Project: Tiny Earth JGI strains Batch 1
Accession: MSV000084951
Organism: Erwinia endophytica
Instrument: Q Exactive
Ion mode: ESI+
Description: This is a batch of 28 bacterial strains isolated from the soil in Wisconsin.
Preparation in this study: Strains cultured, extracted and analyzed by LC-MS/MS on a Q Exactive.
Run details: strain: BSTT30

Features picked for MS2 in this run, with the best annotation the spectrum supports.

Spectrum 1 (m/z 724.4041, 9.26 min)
[70.066,999] (C4H8N+)
[183.150,454] (C10H19N2O+)
[480.283,379] (C23H38N5O6+)
[337.225,333] (C17H29N4O3+)
[365.220,330] (C18H29N4O4+)
[155.082,307] (C7H11N2O2+)
[120.081,233] (C8H10N+)
[428.216,130] (C18H30N5O7+)
[205.119,127] (C8H17N2O4+)
[72.082,127] (C4H10N+)
[101.072,125] (C4H9N2O+)
[323.172,124]
[226.119,123] (C10H16N3O3+)
[252.135,122] (C12H18N3O3+)
[217.134,111] (C13H17N2O+)
[110.072,110] (C5H8N3+)
[118.087,101] (C5H12NO2+)
[115.087,96] (C5H11N2O+)
[212.140,96] (C10H18N3O2+)
[724.403,95] (C37H54N7O8+ (precursor))
[84.045,86] (C4H6NO+)
[86.097,83] (C5H12N+)
[269.108,82] (C19H13N2+)
[104.054,81]
[235.119,78]
[240.171,49] (C12H22N3O2+)
[609.342,48]
[245.129,45] (C14H17N2O2+)
[211.145,43] (C11H19N2O2+)
[229.155,43] (C11H21N2O3+)
[195.113,39]
[278.151,38]
[126.056,38]
[363.177,37]
[181.098,36]
[71.069,35]
Annotation?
Likely formula C37H53N7O8 ([M+H]+, ion C37H54N7O8+). Likely class: Polypeptides. Estimated probability 0.94.
Chance of each structure for C37H53N7O8 [M+H]+: CCC(C)C(NC(=O)C1CCCN1C(=O)CNC(=O)C1CCCN1C(=O)C(Cc1ccccc1)NC(=O)C1CCCN1)C(=O)N1CCCC1C(=O)O (in silico) 9% | CC(C)CC(NC(=O)C1CCCN1C(=O)CNC(=O)C1CCCN1C(=O)C(Cc1ccccc1)NC(=O)C1CCCN1)C(=O)N1CCCC1C(=O)O (in silico) 3% | not listed 88%

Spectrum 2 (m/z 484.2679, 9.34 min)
[70.066,999] (C4H8N+)
[456.273,700] (C23H34N7O3+)
[484.268,515] (C24H34N7O4+ (precursor))
[215.140,262] (C10H19N2O3+)
[86.097,141] (C5H12N+)
[223.119,125] (C10H15N4O2+)
[183.150,117] (C10H19N2O+)
[141.103,116] (C7H13N2O+)
[183.125,105] (C8H15N4O+)
[153.103,101] (C8H13N2O+)
[216.143,94]
[181.098,86] (C9H13N2O2+)
[439.248,74] (C23H31N6O3+)
[180.077,74] (C8H10N3O2+)
[217.134,72] (C13H17N2O+)
[71.069,67]
[152.082,62] (C7H10N3O+)
[72.082,54] (C4H10N+)
[84.045,51] (C4H6NO+)
[112.087,50] (C5H10N3+)
[211.145,49] (C11H19N2O2+)
[223.145,45] (C12H19N2O2+)
[120.081,44] (C8H10N+)
[300.171,44] (C17H22N3O2+)
[74.061,43] (C3H8NO+)
[292.178,38]
[337.200,35]
[155.082,35]
[320.173,23]
Best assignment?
Likely formula C24H33N7O4 ([M+H]+, ion C24H34N7O4+). Estimated probability 0.97.

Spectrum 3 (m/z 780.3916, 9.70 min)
[780.392,999] (C37H55N7NaO10+ (precursor))
[681.324,610] (C32H46N6NaO9+)
[409.222,337]
[552.280,333]
[70.066,221] (C4H8N+)
[455.228,121]
[635.319,101] (C31H44N6NaO7+)
[511.218,65]
[226.119,63] (C10H16N3O3+)
[267.096,45] (C10H16N2NaO5+)
[663.311,30]
[86.097,26] (C5H12N+)
[437.219,24]
[101.072,23]
[227.104,20]
[308.159,19]
[382.177,19]
[469.250,18]
[120.082,18]
[331.162,17]
[262.152,15]
[183.149,15]
[393.228,15]
[287.176,15]
[277.270,14]
[568.327,14]
[238.898,14]
[191.172,14]
[229.809,14]
[227.123,14]
[279.706,14]
[391.351,14]
[237.878,13]
[299.858,12]
What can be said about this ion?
Likely formula C37H55N7O10 ([M+Na]+, ion C37H55N7NaO10+). Estimated probability 0.96.
Chance of each structure for C37H55N7O10 [M+Na]+: CC(NC(=O)C(N)C(C)C)C(=O)N1CCCC1C(=O)NC(Cc1ccccc1)C(=O)N1CCCC1C(=O)NC(CCC(=O)O)C(=O)NC(C(=O)O)C(C)C (in silico) 21% | not listed 79%

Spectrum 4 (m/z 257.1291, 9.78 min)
[112.076,999] (C6H10NO+)
[140.071,752] (C7H10NO2+)
[84.082,191] (C5H10N+)
[257.129,48] (C15H17N2O2+ (precursor))
What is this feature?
Ion formula C15H17N2O2+; adduct and structure open. Estimated probability 1.00.

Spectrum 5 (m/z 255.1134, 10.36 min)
[213.103,999] (C13H13N2O+)
[138.055,430] (C7H8NO2+)
[255.113,379] (C15H15N2O2+ (precursor))
[110.061,263] (C6H8NO+)
[185.108,246] (C12H13N2+)
[211.123,60] (C14H15N2+)
[227.119,53] (C14H15N2O+)
[210.092,40]
[128.071,24]
[184.076,22]
[170.097,20]
Annotation?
Ion formula C15H15N2O2+; adduct and structure open. Estimated probability 0.99.
Chance of each structure for C15H14N2O2 [M+H]+: 3-[2-(1H-indol-3-yl)-2-oxoethylidene]piperidin-2-one, O=C1NCCCC1=CC(=O)c1c[nH]c2ccccc12 25% | not listed 75%

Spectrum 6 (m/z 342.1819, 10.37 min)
[120.081,999] (C8H10N+)
[70.066,328] (C4H8N+)
[126.055,316] (C6H8NO2+)
[195.113,297] (C10H15N2O2+)
[98.061,245] (C5H8NO+)
[342.182,177] (C19H24N3O3+ (precursor))
[167.118,152] (C9H15N2O+)
[217.134,43] (C13H17N2O+)
[245.129,32]
[86.097,31]
[229.155,25]
[72.082,21]
[183.150,21]
What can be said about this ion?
Likely formula C19H23N3O3 ([M+H]+, ion C19H24N3O3+). Estimated probability 0.94.
Chance of each structure for C19H23N3O3 [M+H]+: O=C1NC(Cc2ccccc2)C(=O)N2CCCC2C(=O)N2CCCC12 (in silico) 14% | O=C1C2CCCN2C(=O)C2CCCN2C(=O)CN1Cc1ccccc1 3% | O=C1OC(C2CCCN2C(=O)C2CCCN2)=NC1Cc1ccccc1 (in silico) 3% | not listed 80%

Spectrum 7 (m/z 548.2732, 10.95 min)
[70.066,999] (C4H8N+)
[227.103,466] (C10H15N2O4+)
[199.108,261] (C9H15N2O3+)
[120.081,181] (C8H10N+)
[326.172,160] (C15H24N3O5+)
[86.097,130] (C5H12N+)
[72.082,108] (C4H10N+)
[244.130,80] (C10H18N3O4+)
[229.155,61] (C11H21N2O3+)
[211.145,57] (C11H19N2O2+)
[223.108,54] (C11H15N2O3+)
[183.150,44] (C10H19N2O+)
[147.077,41] (C5H11N2O3+)
[219.150,38]
[136.076,38]
[548.271,38] (C26H38N5O8+ (precursor))
[201.124,36]
[110.072,35]
[157.098,21]
Annotation?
Likely formula C26H37N5O8 ([M+H]+, ion C26H38N5O8+). Likely class: Polypeptides. Estimated probability 1.00.
Chance of each structure for C26H37N5O8 [M+H]+: CC(C)C(NC(=O)C(CCC(=O)O)NC(=O)C1CCCN1)C(=O)NC(Cc1ccccc1)C(=O)NCC(=O)O (in silico) 15% | not listed 85%

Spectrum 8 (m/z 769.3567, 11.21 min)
[70.066,999] (C4H8N+)
[769.355,571] (C39H50N6NaO9+ (precursor))
[86.097,214] (C5H12N+)
[672.301,189] (C34H43N5NaO8+)
[72.082,149] (C4H10N+)
[120.082,80] (C8H10N+)
[509.239,79] (C25H34N4NaO6+)
[626.295,78]
[366.181,76] (C19H25N3NaO3+)
[229.155,64] (C11H21N2O3+)
[230.114,54] (C9H16N3O4+)
[226.119,49] (C10H16N3O3+)
[183.150,48] (C10H19N2O+)
[206.952,42]
[115.087,39]
[524.501,38]
[167.083,37]
[323.664,37]
[134.009,37]
[280.170,36]
[538.372,36]
[236.865,35]
[185.154,34]
[474.468,32]
[72.015,30]
Identity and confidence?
Likely formula C39H50N6O9 ([M+Na]+, ion C39H50N6NaO9+). Likely class: Polypeptides. Estimated probability 0.95.

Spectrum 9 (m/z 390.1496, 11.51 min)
[227.085,999]
[199.091,815] (C9H15N2OS+)
[245.096,502]
[362.154,386] (C18H24N3O3S+)
[114.001,364] (C4H4NOS+)
[130.066,318] (C9H8N+)
[86.097,238] (C5H12N+)
[390.149,187] (C19H24N3O4S+ (precursor))
[70.066,172] (C4H8N+)
[273.091,153]
[277.155,145] (C15H21N2O3+)
[146.060,143] (C9H8NO+)
[231.059,114] (C12H11N2OS+)
[259.054,102] (C13H11N2O2S+)
[171.023,97]
[203.065,87] (C11H11N2S+)
[116.017,85] (C4H6NOS+)
[159.023,80]
[188.144,75] (C13H18N+)
[344.143,48] (C18H22N3O2S+)
[118.066,38]
[131.028,34]
[69.071,33]
[132.102,33]
[162.038,32]
[182.065,30]
[160.022,29]
[86.007,29]
[145.076,28]
[132.081,26]
[116.071,25]
[138.168,23]
[349.951,22]
[120.081,22]
[320.066,21]
[66.881,21]
Which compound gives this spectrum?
Ion formula C19H24N3O4S+; adduct and structure open. Likely class: Carboxylic acids and derivatives. Estimated probability 0.97.

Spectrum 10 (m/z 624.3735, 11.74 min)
[70.066,999] (C4H8N+)
[197.129,544] (C10H17N2O2+)
[169.134,384] (C9H17N2O+)
[72.082,215] (C4H10N+)
[296.197,187]
[212.104,153] (C9H14N3O3+)
[86.097,124] (C5H12N+)
[116.071,113] (C5H10NO2+)
[230.114,98] (C9H16N3O4+)
[110.072,97] (C5H8N3+)
[120.081,90] (C8H10N+)
[136.076,85] (C8H10NO+)
[184.109,85] (C8H14N3O2+)
[155.082,84] (C7H11N2O2+)
[310.142,72]
[84.045,45] (C4H6NO+)
[183.149,42] (C10H19N2O+)
[213.088,41] (C9H13N2O4+)
[140.071,40] (C7H10NO2+)
[292.130,36]
[381.214,35]
[606.365,35]
[199.107,35]
[507.294,35]
[185.093,33]
[409.208,33]
[171.150,28]
[235.145,28]
[74.061,26]
[229.155,26]
[365.220,25]
[395.265,25]
[483.429,24]
[337.225,23]
[244.130,23]
[101.072,23]
Best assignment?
Likely formula C29H49N7O8 ([M+H]+, ion C29H50N7O8+). Likely class: Carboxylic acids and derivatives. Estimated probability 0.95.
Chance of each structure for C29H49N7O8 [M+H]+: CC(C)C1NC(=O)C(C(C)C)NC(=O)C(C(C)C)NC(=O)C2CCCN2C(=O)C(C(C)O)NC(=O)C(CCC(N)=O)NC1=O (in silico) 13% | not listed 87%

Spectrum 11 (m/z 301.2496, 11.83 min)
[84.082,999] (C5H10N+)
[129.103,913] (C6H13N2O+)
[301.249,698] (C16H33N2O3+ (precursor))
[130.087,504] (C6H12NO2+)
[147.113,382] (C6H15N2O2+)
[57.071,101] (C4H9+)
[71.086,76] (C5H11+)
[238.217,58] (C15H28NO+)
[85.102,52] (C6H13+)
[283.239,31] (C16H31N2O2+)
[284.223,30] (C16H30NO3+)
[127.112,28]
[129.030,24]
[95.086,21] (C7H11+)
Which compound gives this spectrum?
Neutral formula C16H32N2O3 ([M+H]+); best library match Lys-C10:0, SMILES CCCCCCCCCC(=O)NC(CCCCN)C(=O)O. The isomer C10:0 N-Acyl Lysine (CCCCCCCCCC(=O)NCCCCC(N)C(=O)O) fits about as well.

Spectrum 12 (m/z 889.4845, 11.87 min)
[70.066,999] (C4H8N+)
[229.155,395] (C11H21N2O3+)
[383.230,373]
[120.081,209] (C8H10N+)
[226.119,117] (C10H16N3O3+)
[263.139,70] (C14H19N2O3+)
[629.366,69]
[286.177,68] (C13H24N3O4+)
[245.129,67] (C14H17N2O2+)
[86.097,66] (C5H12N+)
[127.087,66] (C6H11N2O+)
[428.215,65] (C18H30N5O7+)
[217.134,63] (C13H17N2O+)
[747.877,62]
[556.880,61]
[627.350,60]
[136.076,60] (C8H10NO+)
[622.040,60]
[690.708,58]
[219.764,58]
[183.150,57] (C10H19N2O+)
[817.597,55]
[392.919,55]
[202.796,54]
[494.045,54]
[628.360,53] (C34H50N3O8+)
[137.080,53]
[247.992,52]
[154.131,45]
[71.038,44]
[152.041,44]
[79.876,43]
[71.969,42]
[72.005,41]
Which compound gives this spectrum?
Likely formula C46H64N8O10 ([M+H]+, ion C46H65N8O10+). Likely class: Carboxylic acids and derivatives. Estimated probability 0.93.

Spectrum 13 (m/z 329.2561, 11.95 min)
[329.255,999] (C16H33N4O3+ (precursor))
[158.093,254] (C6H12N3O2+)
[70.066,179] (C4H8N+)
[270.207,170] (C15H28NO3+)
[175.120,158] (C6H15N4O2+)
[116.071,120] (C5H10NO2+)
[312.228,120] (C16H30N3O3+)
[115.087,115] (C5H11N2O+)
[112.087,65] (C5H10N3+)
[72.082,39] (C4H10N+)
[60.056,29]
[311.245,27] (C16H31N4O2+)
[130.098,27] (C5H12N3O+)
[226.217,25] (C14H28NO+)
[269.223,24] (C15H29N2O2+)
[71.050,20] (C4H7O+)
[114.103,18] (C5H12N3+)
[155.143,17] (C10H19O+)
[105.084,17]
[311.203,17]
[85.904,17]
[144.045,16]
[86.097,16]
[312.211,16]
[109.858,15]
[75.951,15]
[136.948,15]
[120.042,14]
[67.975,12]
What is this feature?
[M+H]+ of C10:0 N-Acyl Arginine (C16H32N4O3); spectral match. CCCCCCCCCC(=O)NC(CCCN=C(N)N)C(=O)O

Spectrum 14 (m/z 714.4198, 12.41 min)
[70.066,999] (C4H8N+)
[473.277,936] (C25H37N4O5+)
[120.081,290] (C8H10N+)
[217.134,277] (C13H17N2O+)
[72.082,239] (C4H10N+)
[86.097,219] (C5H12N+)
[245.129,175] (C14H17N2O2+)
[200.140,126] (C9H18N3O2+)
[126.055,116] (C6H8NO2+)
[279.171,114] (C15H23N2O3+)
[143.082,95] (C6H11N2O2+)
[376.224,92] (C20H30N3O4+)
[115.087,88] (C5H11N2O+)
[98.061,86] (C5H8NO+)
[360.193,44] (C19H26N3O4+)
[195.113,44] (C10H15N2O2+)
[245.116,41] (C11H13N6O+)
[169.134,39]
[229.155,35]
[572.348,35]
[197.129,34]
[242.151,33]
[183.150,30]
[141.103,30]
[263.140,29]
[227.103,27]
[110.072,26]
[84.045,26]
[342.181,24]
[656.749,24]
[199.108,23]
[275.854,21]
[243.283,21]
[167.119,20]
[339.203,20]
[265.281,20]
What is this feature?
Likely formula C36H55N7O8 ([M+H]+, ion C36H56N7O8+). Estimated probability 0.97.

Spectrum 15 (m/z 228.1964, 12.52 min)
[95.086,999] (C7H11+)
[175.149,718] (C13H19+)
[109.102,638] (C8H13+)
[81.071,430] (C6H9+)
[83.086,409] (C6H11+)
[193.159,321] (C13H21O+)
[97.102,300] (C7H13+)
[67.055,271] (C5H7+)
[69.071,266] (C5H9+)
[133.102,199] (C10H13+)
[55.055,164] (C4H7+)
[228.196,145] (C13H26NO2+ (precursor))
[119.086,143] (C9H11+)
[123.118,130] (C9H15+)
[93.071,126] (C7H9+)
[151.149,120] (C11H19+)
[149.133,111] (C11H17+)
[111.081,103] (C7H11O+)
[211.170,102] (C13H23O2+)
[147.117,96] (C11H15+)
[107.086,95] (C8H11+)
[210.186,85] (C13H24NO+)
[97.065,79] (C6H9O+)
[137.096,77]
[91.055,69] (C7H7+)
[210.092,69]
[71.050,64] (C4H7O+)
[135.117,62] (C10H15+)
[123.081,62] (C8H11O+)
[85.066,59] (C5H9O+)
[105.071,49] (C8H9+)
[121.102,30]
[151.112,29]
[86.097,25]
[57.071,25]
[70.066,25]
What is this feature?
Ion formula C13H26NO2+; adduct and structure open. Likely class: Fatty Acyls. Estimated probability 1.00.

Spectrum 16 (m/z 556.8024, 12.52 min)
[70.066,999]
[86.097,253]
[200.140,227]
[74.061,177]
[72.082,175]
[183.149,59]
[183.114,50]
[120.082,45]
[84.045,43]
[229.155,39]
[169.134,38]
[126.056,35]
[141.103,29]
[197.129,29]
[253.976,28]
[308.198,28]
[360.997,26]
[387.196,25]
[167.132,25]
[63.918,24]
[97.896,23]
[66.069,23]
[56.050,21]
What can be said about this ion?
Unassigned.

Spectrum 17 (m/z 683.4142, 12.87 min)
[473.277,999] (C25H37N4O5+)
[70.066,593] (C4H8N+)
[211.145,251] (C11H19N2O2+)
[120.081,206] (C8H10N+)
[183.150,184] (C10H19N2O+)
[217.134,162] (C13H17N2O+)
[245.129,82] (C14H17N2O2+)
[126.056,81] (C6H8NO2+)
[360.192,67] (C19H26N3O4+)
[155.155,60] (C9H19N2+)
[84.082,59] (C5H10N+)
[376.223,59]
[72.082,50] (C4H10N+)
[279.171,49] (C15H23N2O3+)
[217.124,43] (C14H17O2+)
[376.655,42]
[418.653,42]
[167.118,41] (C9H15N2O+)
[515.336,39]
[620.189,38]
[86.097,37]
[277.288,34]
[204.108,34]
[486.783,32]
[57.013,28]
What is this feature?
Likely formula C36H54N6O7 ([M+H]+, ion C36H55N6O7+). Likely class: Polypeptides. Estimated probability 0.96.

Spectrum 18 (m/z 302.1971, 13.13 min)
[106.051,999] (C3H8NO3+)
[60.045,343] (C2H6NO+)
[88.040,213] (C3H6NO2+)
[95.086,183] (C7H11+)
[284.186,178] (C15H26NO4+)
[81.071,147] (C6H9+)
[161.133,81] (C12H17+)
[67.055,70] (C5H7+)
[302.197,60] (C15H28NO5+ (precursor))
[137.133,46] (C10H17+)
[109.102,41] (C8H13+)
[238.181,38]
[93.071,36]
[119.086,36]
Best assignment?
Likely formula C15H27NO5 ([M+H]+, ion C15H28NO5+). Estimated probability 0.95.
